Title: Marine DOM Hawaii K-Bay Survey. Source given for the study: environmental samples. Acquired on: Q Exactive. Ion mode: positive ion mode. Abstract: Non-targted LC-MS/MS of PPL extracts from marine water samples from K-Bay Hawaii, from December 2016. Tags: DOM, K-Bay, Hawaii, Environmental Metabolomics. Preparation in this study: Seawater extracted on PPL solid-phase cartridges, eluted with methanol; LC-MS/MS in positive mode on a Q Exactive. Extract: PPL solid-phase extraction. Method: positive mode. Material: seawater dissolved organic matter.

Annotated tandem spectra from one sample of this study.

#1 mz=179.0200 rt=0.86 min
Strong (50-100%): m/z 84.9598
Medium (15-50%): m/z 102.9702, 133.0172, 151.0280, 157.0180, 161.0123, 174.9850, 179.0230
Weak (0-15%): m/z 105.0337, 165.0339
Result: No confident match or formula.

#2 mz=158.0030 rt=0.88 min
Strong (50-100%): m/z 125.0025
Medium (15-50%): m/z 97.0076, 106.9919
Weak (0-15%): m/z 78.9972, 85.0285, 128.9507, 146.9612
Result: No annotation.

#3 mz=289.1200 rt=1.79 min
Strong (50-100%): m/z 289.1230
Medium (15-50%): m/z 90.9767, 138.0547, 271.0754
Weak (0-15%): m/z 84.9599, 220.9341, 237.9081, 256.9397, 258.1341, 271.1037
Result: Not annotated.

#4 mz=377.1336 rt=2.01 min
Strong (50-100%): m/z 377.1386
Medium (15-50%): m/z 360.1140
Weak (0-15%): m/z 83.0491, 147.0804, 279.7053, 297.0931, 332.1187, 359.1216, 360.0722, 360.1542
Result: Unknown.

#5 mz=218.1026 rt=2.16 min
Strong (50-100%): m/z 100.0393 [C4H6NO2+], 118.0499 [C4H8NO3+], 142.0499 [C6H8NO3+ (loss of C3H8O2)], 194.9436, 200.0917 [C9H14NO4+ (loss of H2O)]
Medium (15-50%): m/z 87.0442 [C4H7O2+], 114.0551 [C5H8NO2+], 141.0547 [C7H9O3+ (loss of C2H7NO2)], 158.0814 [C7H12NO3+ (loss of C2H4O2)], 160.0605 [C6H10NO4+ (loss of C3H6O)]
Result: Composition C9H16NO5+; not identified further.
